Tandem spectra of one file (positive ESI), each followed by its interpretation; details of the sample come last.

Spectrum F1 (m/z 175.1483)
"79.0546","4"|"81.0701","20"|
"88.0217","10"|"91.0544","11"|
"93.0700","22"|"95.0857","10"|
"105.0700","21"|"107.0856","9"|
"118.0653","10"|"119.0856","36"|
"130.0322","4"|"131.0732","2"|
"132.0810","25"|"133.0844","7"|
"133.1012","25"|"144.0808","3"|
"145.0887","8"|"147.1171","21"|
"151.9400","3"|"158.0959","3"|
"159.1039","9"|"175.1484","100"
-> Ion formula C13H19+; adduct and structure open. Confidence 0.99. Retention 336 s.
Peak formulas, by exact mass: m/z 79.0546 C6H7+; m/z 81.0701 C6H9+; m/z 91.0544 C7H7+; m/z 93.0700 C7H9+; m/z 95.0857 C7H11+; m/z 105.0700 C8H9+; m/z 107.0856 C8H11+; m/z 119.0856 C9H11+; m/z 133.1012 C10H13+; m/z 147.1171 C11H15+; m/z 175.1484 precursor

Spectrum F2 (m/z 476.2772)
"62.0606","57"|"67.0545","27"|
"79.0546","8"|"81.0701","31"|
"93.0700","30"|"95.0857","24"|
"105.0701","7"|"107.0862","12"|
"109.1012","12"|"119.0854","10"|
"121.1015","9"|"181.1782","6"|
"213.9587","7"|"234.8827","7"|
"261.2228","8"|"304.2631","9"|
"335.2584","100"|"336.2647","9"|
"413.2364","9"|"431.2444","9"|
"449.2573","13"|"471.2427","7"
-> LPE 18:3, C23H42NO7P, [M+H]+; lysophosphatidylethanolamine by its class-specific fragments. Retention 337 s.
Peak formulas, by exact mass: m/z 62.0606 C2H8NO+; m/z 67.0545 C5H7+; m/z 79.0546 C6H7+; m/z 81.0701 C6H9+; m/z 93.0700 C7H9+; m/z 95.0857 C7H11+; m/z 105.0701 C8H9+; m/z 107.0862 C8H11+; m/z 109.1012 C8H13+; m/z 119.0854 C9H11+; m/z 121.1015 C9H13+; m/z 261.2228 C18H29O+; m/z 304.2631 C20H34NO+; m/z 335.2584 C21H35O3+

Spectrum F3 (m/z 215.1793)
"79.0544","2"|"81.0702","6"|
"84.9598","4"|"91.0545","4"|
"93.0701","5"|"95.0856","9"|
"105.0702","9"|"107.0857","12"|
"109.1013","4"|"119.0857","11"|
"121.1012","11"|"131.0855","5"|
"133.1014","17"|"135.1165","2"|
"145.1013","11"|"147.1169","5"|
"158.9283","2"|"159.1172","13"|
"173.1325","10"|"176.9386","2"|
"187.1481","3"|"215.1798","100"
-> Ion formula C16H23+; adduct and structure open. Confidence 1.00. Retention 339 s.
Peak formulas, by exact mass: m/z 79.0544 C6H7+; m/z 81.0702 C6H9+; m/z 91.0545 C7H7+; m/z 93.0701 C7H9+; m/z 95.0856 C7H11+; m/z 105.0702 C8H9+; m/z 107.0857 C8H11+; m/z 109.1013 C8H13+; m/z 119.0857 C9H11+; m/z 121.1012 C9H13+; m/z 131.0855 C10H11+; m/z 133.1014 C10H13+; m/z 135.1165 C10H15+; m/z 145.1013 C11H13+; m/z 147.1169 C11H15+; m/z 159.1172 C12H15+; m/z 173.1325 C13H17+; m/z 187.1481 C14H19+; m/z 215.1798 precursor

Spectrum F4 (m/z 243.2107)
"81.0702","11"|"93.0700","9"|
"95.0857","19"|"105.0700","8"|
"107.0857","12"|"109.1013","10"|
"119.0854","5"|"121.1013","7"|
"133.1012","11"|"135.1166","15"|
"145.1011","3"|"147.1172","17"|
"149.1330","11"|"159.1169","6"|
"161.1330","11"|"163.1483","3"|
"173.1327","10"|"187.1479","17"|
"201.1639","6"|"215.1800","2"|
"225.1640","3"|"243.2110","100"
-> Ion formula C18H27+; adduct and structure open. Confidence 1.00. Retention 339 s.
Peak formulas, by exact mass: m/z 81.0702 C6H9+; m/z 93.0700 C7H9+; m/z 95.0857 C7H11+; m/z 105.0700 C8H9+; m/z 107.0857 C8H11+; m/z 109.1013 C8H13+; m/z 119.0854 C9H11+; m/z 121.1013 C9H13+; m/z 133.1012 C10H13+; m/z 135.1166 C10H15+; m/z 145.1011 C11H13+; m/z 147.1172 C11H15+; m/z 149.1330 C11H17+; m/z 159.1169 C12H15+; m/z 161.1330 C12H17+; m/z 163.1483 C12H19+; m/z 173.1327 C13H17+; m/z 187.1479 C14H19+; m/z 201.1639 C15H21+; m/z 215.1800 C16H23+; m/z 243.2110 precursor

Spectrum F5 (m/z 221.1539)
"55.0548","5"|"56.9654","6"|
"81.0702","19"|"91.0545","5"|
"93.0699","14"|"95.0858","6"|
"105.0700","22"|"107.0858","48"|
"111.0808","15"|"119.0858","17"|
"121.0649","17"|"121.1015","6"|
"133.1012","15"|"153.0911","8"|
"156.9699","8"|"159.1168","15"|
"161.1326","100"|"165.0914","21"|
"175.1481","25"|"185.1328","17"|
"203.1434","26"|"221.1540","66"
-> C14H21O2+; most likely C14H20O2 as [M+H]+. No structure assigned. Confidence 0.84. Retention 340 s.
Peak formulas, by exact mass: m/z 55.0548 C4H7+; m/z 81.0702 C6H9+; m/z 91.0545 C7H7+; m/z 93.0699 C7H9+; m/z 95.0858 C7H11+; m/z 105.0700 C8H9+; m/z 107.0858 C8H11+; m/z 111.0808 C7H11O+; m/z 119.0858 C9H11+; m/z 121.0649 C8H9O+; m/z 121.1015 C9H13+; m/z 133.1012 C10H13+; m/z 153.0911 C9H13O2+; m/z 159.1168 C12H15+; m/z 161.1326 C12H17+; m/z 165.0914 C10H13O2+; m/z 175.1481 C13H19+; m/z 185.1328 C14H17+; m/z 203.1434 C14H19O+; m/z 221.1540 precursor

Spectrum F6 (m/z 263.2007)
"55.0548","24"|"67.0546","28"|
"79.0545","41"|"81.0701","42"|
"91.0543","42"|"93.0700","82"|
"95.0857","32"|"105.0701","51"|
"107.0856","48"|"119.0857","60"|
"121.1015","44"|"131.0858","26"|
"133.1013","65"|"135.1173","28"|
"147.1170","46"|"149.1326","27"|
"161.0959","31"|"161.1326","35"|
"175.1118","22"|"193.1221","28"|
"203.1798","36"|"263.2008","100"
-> Ion formula C17H27O2+; adduct and structure open. Confidence 1.00. Retention 340 s.
Peak formulas, by exact mass: m/z 55.0548 C4H7+; m/z 67.0546 C5H7+; m/z 79.0545 C6H7+; m/z 81.0701 C6H9+; m/z 91.0543 C7H7+; m/z 93.0700 C7H9+; m/z 95.0857 C7H11+; m/z 105.0701 C8H9+; m/z 107.0856 C8H11+; m/z 119.0857 C9H11+; m/z 121.1015 C9H13+; m/z 131.0858 C10H11+; m/z 133.1013 C10H13+; m/z 135.1173 C10H15+; m/z 147.1170 C11H15+; m/z 149.1326 C11H17+; m/z 161.0959 C11H13O+; m/z 161.1326 C12H17+; m/z 175.1118 C12H15O+; m/z 193.1221 C12H17O2+; m/z 203.1798 C15H23+; m/z 263.2008 precursor

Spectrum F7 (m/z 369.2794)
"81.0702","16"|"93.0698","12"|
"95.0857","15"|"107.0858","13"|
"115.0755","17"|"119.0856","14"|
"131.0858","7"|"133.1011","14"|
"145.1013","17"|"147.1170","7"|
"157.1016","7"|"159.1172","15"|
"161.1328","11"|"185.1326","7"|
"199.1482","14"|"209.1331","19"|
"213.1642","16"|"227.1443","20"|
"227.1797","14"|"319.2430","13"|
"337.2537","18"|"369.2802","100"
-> C25H37O2+; most likely C25H40O4 as [M+H-2H2O]+. No structure assigned. Likely class: Steroids and steroid derivatives. Confidence 0.85. Retention 342 s.
Peak formulas, by exact mass: m/z 81.0702 C6H9+; m/z 93.0698 C7H9+; m/z 95.0857 C7H11+; m/z 107.0858 C8H11+; m/z 115.0755 C6H11O2+; m/z 119.0856 C9H11+; m/z 131.0858 C10H11+; m/z 133.1011 C10H13+; m/z 145.1013 C11H13+; m/z 147.1170 C11H15+; m/z 157.1016 C12H13+; m/z 159.1172 C12H15+; m/z 161.1328 C12H17+; m/z 185.1326 C14H17+; m/z 199.1482 C15H19+; m/z 209.1331 C16H17+; m/z 213.1642 C16H21+; m/z 227.1443 C16H19O+; m/z 227.1797 C17H23+; m/z 319.2430 C24H31+; m/z 337.2537 C24H33O+; m/z 369.2802 precursor

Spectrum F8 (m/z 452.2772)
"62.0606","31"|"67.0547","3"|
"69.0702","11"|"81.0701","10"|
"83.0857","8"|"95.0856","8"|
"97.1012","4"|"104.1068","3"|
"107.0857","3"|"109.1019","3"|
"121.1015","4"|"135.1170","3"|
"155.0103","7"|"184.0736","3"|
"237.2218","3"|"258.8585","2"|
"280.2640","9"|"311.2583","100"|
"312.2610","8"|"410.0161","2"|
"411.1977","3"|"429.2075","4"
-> [M+H]+ of LPE 16:1, C21H42NO7P (rule-based lipid annotation). The chain is known only by its carbons and double bonds. Retention 342 s.
Peak formulas, by exact mass: m/z 62.0606 C2H8NO+; m/z 69.0702 C5H9+; m/z 81.0701 C6H9+; m/z 83.0857 C6H11+; m/z 95.0856 C7H11+; m/z 155.0103 C3H8O5P+; m/z 280.2640 C18H34NO+; m/z 311.2583 C19H35O3+

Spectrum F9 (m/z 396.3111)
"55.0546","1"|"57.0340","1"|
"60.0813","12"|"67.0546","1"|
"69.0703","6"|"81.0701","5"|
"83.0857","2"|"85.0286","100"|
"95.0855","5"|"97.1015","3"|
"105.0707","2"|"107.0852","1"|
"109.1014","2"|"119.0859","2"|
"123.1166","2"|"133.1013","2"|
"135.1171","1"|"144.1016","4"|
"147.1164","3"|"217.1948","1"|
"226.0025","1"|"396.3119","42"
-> Ion formula C23H42NO4+; adduct and structure open. Likely class: Fatty Acyls. Confidence 1.00. Retention 343 s.
Peak formulas, by exact mass: m/z 60.0813 C3H10N+; m/z 69.0703 C5H9+; m/z 81.0701 C6H9+; m/z 85.0286 C4H5O2+; m/z 95.0855 C7H11+; m/z 144.1016 C7H14NO2+; m/z 396.3119 precursor

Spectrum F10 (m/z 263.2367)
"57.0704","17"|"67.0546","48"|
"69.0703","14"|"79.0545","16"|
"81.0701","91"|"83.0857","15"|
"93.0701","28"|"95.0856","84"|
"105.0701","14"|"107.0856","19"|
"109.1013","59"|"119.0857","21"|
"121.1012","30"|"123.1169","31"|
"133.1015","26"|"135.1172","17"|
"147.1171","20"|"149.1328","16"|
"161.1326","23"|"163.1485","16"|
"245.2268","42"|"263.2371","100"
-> Ion formula C18H31O+; adduct and structure open. Likely class: Fatty Acyls. Confidence 1.00. Retention 346 s.
Peak formulas, by exact mass: m/z 57.0704 C4H9+; m/z 67.0546 C5H7+; m/z 69.0703 C5H9+; m/z 79.0545 C6H7+; m/z 81.0701 C6H9+; m/z 83.0857 C6H11+; m/z 93.0701 C7H9+; m/z 95.0856 C7H11+; m/z 105.0701 C8H9+; m/z 107.0856 C8H11+; m/z 109.1013 C8H13+; m/z 119.0857 C9H11+; m/z 121.1012 C9H13+; m/z 123.1169 C9H15+; m/z 133.1015 C10H13+; m/z 135.1172 C10H15+; m/z 147.1171 C11H15+; m/z 149.1328 C11H17+; m/z 161.1326 C12H17+; m/z 163.1485 C12H19+; m/z 245.2268 C18H29+; m/z 263.2371 precursor

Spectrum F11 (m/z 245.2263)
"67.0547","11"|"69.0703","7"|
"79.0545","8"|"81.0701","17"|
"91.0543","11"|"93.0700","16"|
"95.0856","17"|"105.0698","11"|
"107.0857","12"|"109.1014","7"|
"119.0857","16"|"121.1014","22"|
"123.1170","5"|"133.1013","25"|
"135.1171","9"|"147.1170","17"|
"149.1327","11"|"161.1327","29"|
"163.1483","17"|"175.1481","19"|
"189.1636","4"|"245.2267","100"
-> Ion formula C18H29+; adduct and structure open. Confidence 1.00. Retention 347 s.
Peak formulas, by exact mass: m/z 67.0547 C5H7+; m/z 69.0703 C5H9+; m/z 79.0545 C6H7+; m/z 81.0701 C6H9+; m/z 91.0543 C7H7+; m/z 93.0700 C7H9+; m/z 95.0856 C7H11+; m/z 105.0698 C8H9+; m/z 107.0857 C8H11+; m/z 109.1014 C8H13+; m/z 119.0857 C9H11+; m/z 121.1014 C9H13+; m/z 123.1170 C9H15+; m/z 133.1013 C10H13+; m/z 135.1171 C10H15+; m/z 147.1170 C11H15+; m/z 149.1327 C11H17+; m/z 161.1327 C12H17+; m/z 163.1483 C12H19+; m/z 175.1481 C13H19+; m/z 189.1636 C14H21+; m/z 245.2267 precursor

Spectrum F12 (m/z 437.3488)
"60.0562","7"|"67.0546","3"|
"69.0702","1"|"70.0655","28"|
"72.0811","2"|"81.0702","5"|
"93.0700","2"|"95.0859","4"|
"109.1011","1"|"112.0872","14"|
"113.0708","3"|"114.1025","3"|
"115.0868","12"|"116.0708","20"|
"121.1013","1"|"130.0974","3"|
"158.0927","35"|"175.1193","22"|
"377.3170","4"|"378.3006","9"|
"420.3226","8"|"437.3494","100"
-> C24H45N4O3+; most likely C24H44N4O3 as [M+H]+. No structure assigned. Likely class: Carboxylic acids and derivatives. Confidence 0.99. Retention 347 s.
Peak formulas, by exact mass: m/z 67.0546 C5H7+; m/z 70.0655 C4H8N+; m/z 72.0811 C4H10N+; m/z 81.0702 C6H9+; m/z 93.0700 C7H9+; m/z 95.0859 C7H11+; m/z 112.0872 C5H10N3+; m/z 113.0708 C5H9N2O+; m/z 114.1025 C5H12N3+; m/z 115.0868 C5H11N2O+; m/z 116.0708 C5H10NO2+; m/z 130.0974 C5H12N3O+; m/z 158.0927 C6H12N3O2+; m/z 175.1193 C6H15N4O2+; m/z 377.3170 C23H41N2O2+; m/z 378.3006 C23H40NO3+; m/z 420.3226 C24H42N3O3+; m/z 437.3494 precursor

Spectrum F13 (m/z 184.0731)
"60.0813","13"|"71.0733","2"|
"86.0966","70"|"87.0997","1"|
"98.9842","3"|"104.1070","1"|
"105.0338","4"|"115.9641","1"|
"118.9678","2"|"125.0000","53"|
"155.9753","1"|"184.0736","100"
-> Ion formula C5H15NO4P+; adduct and structure open. Confidence 1.00. Retention 350 s.
Peak formulas, by exact mass: m/z 60.0813 C3H10N+; m/z 86.0966 C5H12N+; m/z 125.0000 C2H6O4P+; m/z 184.0736 precursor

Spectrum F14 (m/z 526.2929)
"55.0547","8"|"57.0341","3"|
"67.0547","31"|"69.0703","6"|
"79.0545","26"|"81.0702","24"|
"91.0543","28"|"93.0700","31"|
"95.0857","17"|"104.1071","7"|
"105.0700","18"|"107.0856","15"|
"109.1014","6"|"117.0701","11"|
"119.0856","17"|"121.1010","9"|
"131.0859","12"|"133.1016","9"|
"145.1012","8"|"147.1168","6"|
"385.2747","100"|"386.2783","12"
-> Lipid: LPE 22:6 (C27H44NO7P, [M+H]+). Retention 352 s.
Peak formulas, by exact mass: m/z 55.0547 C4H7+; m/z 67.0547 C5H7+; m/z 69.0703 C5H9+; m/z 79.0545 C6H7+; m/z 81.0702 C6H9+; m/z 91.0543 C7H7+; m/z 93.0700 C7H9+; m/z 95.0857 C7H11+; m/z 105.0700 C8H9+; m/z 107.0856 C8H11+; m/z 109.1014 C8H13+; m/z 117.0701 C9H9+; m/z 119.0856 C9H11+; m/z 121.1010 C9H13+; m/z 131.0859 C10H11+; m/z 133.1016 C10H13+; m/z 145.1012 C11H13+; m/z 147.1168 C11H15+; m/z 385.2747 C25H37O3+

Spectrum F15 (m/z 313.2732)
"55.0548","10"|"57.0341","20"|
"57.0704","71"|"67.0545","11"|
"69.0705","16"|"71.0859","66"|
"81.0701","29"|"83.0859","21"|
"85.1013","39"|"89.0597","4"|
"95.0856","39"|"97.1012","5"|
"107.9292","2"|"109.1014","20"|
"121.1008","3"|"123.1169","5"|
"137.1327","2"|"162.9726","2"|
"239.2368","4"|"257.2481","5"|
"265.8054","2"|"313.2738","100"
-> Ion formula C19H37O3+; adduct and structure open. Likely class: Glycerolipids. Possibly formed in the source. Confidence 1.00. Retention 360 s.
Peak formulas, by exact mass: m/z 55.0548 C4H7+; m/z 57.0341 C3H5O+; m/z 57.0704 C4H9+; m/z 67.0545 C5H7+; m/z 69.0705 C5H9+; m/z 71.0859 C5H11+; m/z 81.0701 C6H9+; m/z 83.0859 C6H11+; m/z 85.1013 C6H13+; m/z 95.0856 C7H11+; m/z 97.1012 C7H13+; m/z 109.1014 C8H13+; m/z 123.1169 C9H15+; m/z 239.2368 C16H31O+; m/z 257.2481 C16H33O2+; m/z 313.2738 precursor

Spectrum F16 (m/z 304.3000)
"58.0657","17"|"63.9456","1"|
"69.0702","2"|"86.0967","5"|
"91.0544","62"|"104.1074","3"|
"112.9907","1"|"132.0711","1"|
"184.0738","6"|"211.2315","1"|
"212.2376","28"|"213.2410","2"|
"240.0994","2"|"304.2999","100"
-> [M]+ of C21H38N: Benzododecinium, CCCCCCCCCCCC[N+](C)(C)Cc1ccccc1, or an isomer much like it. Likely class: Benzene and substituted derivatives. Confidence 0.95. Retention 361 s.
Structure candidates for C21H38N [M]+, most likely first: Benzododecinium, CCCCCCCCCCCC[N+](C)(C)Cc1ccccc1 (0.95); not listed (0.05)
Peak formulas, by exact mass: m/z 58.0657 C3H8N+; m/z 86.0967 C5H12N+; m/z 91.0544 C7H7+; m/z 212.2376 C14H30N+; m/z 304.2999 precursor

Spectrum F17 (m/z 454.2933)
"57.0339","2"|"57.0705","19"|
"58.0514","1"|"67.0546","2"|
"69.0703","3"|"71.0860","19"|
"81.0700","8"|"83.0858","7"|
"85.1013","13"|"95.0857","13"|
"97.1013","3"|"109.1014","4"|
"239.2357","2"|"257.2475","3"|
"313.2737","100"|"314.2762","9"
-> [M+H]+ of LPE 16:0, C21H44NO7P (rule-based lipid annotation). Retention 361 s.
Peak formulas, by exact mass: m/z 57.0705 C4H9+; m/z 71.0860 C5H11+; m/z 81.0700 C6H9+; m/z 83.0858 C6H11+; m/z 85.1013 C6H13+; m/z 95.0857 C7H11+; m/z 313.2737 C19H37O3+

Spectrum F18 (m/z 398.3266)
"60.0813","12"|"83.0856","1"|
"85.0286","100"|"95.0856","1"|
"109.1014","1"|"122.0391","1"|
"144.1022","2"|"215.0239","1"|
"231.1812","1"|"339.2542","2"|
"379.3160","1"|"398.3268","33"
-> Fragments are those of a acylcarnitine. Mass fits CAR 16:1, C23H43NO4, as [M+H]+. Double-bond position and branching are not determined. Retention 363 s.
Peak formulas, by exact mass: m/z 60.0813 C3H10N+; m/z 85.0286 C4H5O2+; m/z 398.3268 precursor

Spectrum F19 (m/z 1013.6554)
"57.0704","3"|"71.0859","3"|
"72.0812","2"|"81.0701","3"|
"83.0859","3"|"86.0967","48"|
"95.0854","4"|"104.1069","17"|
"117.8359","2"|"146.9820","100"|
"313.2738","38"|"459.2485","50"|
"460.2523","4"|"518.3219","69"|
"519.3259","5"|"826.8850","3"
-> Ion formula C48H100N2NaO14P2+; adduct and structure open. Likely class: Glycerophospholipids. Confidence 0.99. Retention 363 s.
Peak formulas, by exact mass: m/z 86.0967 C5H12N+; m/z 104.1069 C5H14NO+; m/z 146.9820 C2H5NaO4P+; m/z 518.3219 C24H50NNaO7P+

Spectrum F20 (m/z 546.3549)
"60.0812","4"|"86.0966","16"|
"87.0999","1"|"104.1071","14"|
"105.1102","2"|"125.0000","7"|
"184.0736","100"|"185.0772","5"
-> LPC 20:3, C28H52NO7P, [M+H]+; lysophosphatidylcholine by its class-specific fragments. Retention 365 s.
Peak formulas, by exact mass: m/z 60.0812 C3H10N+; m/z 86.0966 C5H12N+; m/z 104.1071 C5H14NO+; m/z 125.0000 C2H6O4P+; m/z 184.0736 C5H15NO4P+

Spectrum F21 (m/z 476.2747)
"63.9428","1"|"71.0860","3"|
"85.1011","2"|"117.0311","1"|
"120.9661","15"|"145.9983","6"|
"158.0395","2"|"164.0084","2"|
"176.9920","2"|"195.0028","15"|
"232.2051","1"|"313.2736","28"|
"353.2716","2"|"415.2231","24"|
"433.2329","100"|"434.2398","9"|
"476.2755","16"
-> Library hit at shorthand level: LPE 16:0 | C21H44NO7P | [M+Na]+. Class: lysophosphatidylethanolamine. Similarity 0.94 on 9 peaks. Retention 368 s.
Peak formulas, by exact mass: m/z 145.9983 C2H6NNaO3P+; m/z 164.0084 C2H8NNaO4P+; m/z 176.9920 C3H7NaO5P+; m/z 195.0028 C3H9NaO6P+; m/z 313.2736 C19H37O3+; m/z 415.2231 C19H37NaO6P+; m/z 433.2329 C19H39NaO7P+; m/z 476.2755 precursor

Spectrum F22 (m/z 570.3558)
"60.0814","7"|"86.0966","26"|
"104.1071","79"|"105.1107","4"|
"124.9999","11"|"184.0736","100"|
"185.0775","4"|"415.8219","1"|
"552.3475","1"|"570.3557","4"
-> Level 3: LPC 22:5 | C30H52NO7P | [M+H]+. Retention 368 s.
Peak formulas, by exact mass: m/z 60.0814 C3H10N+; m/z 86.0966 C5H12N+; m/z 104.1071 C5H14NO+; m/z 124.9999 C2H6O4P+; m/z 184.0736 C5H15NO4P+; m/z 570.3557 precursor

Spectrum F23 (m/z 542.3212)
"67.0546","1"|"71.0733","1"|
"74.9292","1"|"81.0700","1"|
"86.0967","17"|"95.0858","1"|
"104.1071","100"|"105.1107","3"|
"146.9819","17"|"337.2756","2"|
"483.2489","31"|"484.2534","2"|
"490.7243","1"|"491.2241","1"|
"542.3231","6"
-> C26H50NNaO7P+; most likely C26H50NO7P as [M+Na]+. No structure assigned. Likely class: Glycerophospholipids. Confidence 0.99. Retention 368 s.
Peak formulas, by exact mass: m/z 86.0967 C5H12N+; m/z 104.1071 C5H14NO+; m/z 146.9819 C2H5NaO4P+; m/z 483.2489 C23H41NaO7P+; m/z 542.3231 precursor

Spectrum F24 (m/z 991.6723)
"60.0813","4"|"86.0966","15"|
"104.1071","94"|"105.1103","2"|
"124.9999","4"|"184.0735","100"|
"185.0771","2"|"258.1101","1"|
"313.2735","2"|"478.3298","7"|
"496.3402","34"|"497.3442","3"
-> Ion formula C48H101N2O14P2+; adduct and structure open. Likely class: Glycerophospholipids. Confidence 0.98. Retention 369 s.
Peak formulas, by exact mass: m/z 60.0813 C3H10N+; m/z 86.0966 C5H12N+; m/z 104.1071 C5H14NO+; m/z 124.9999 C2H6O4P+; m/z 184.0735 C5H15NO4P+; m/z 478.3298 C24H49NO6P+; m/z 496.3402 C24H51NO7P+

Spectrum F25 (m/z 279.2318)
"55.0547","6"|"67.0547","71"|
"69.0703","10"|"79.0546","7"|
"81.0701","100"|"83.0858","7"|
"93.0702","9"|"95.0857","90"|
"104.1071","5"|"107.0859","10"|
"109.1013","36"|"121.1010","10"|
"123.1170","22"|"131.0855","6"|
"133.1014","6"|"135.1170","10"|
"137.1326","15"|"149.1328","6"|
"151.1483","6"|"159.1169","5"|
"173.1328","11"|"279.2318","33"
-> Ion formula C18H31O2+; adduct and structure open. Likely class: Fatty Acyls. Confidence 1.00. Retention 373 s.
Peak formulas, by exact mass: m/z 55.0547 C4H7+; m/z 67.0547 C5H7+; m/z 69.0703 C5H9+; m/z 79.0546 C6H7+; m/z 81.0701 C6H9+; m/z 83.0858 C6H11+; m/z 93.0702 C7H9+; m/z 95.0857 C7H11+; m/z 107.0859 C8H11+; m/z 109.1013 C8H13+; m/z 121.1010 C9H13+; m/z 123.1170 C9H15+; m/z 131.0855 C10H11+; m/z 133.1014 C10H13+; m/z 135.1170 C10H15+; m/z 137.1326 C10H17+; m/z 149.1328 C11H17+; m/z 151.1483 C11H19+; m/z 279.2318 precursor

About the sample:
Organism or sample type: Mus musculus
Acquired on: Q Exactive
This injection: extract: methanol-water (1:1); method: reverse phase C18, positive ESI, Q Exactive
Study: ABX 3D Mouse Plates 1-16
Keywords: 3DMouse
Repository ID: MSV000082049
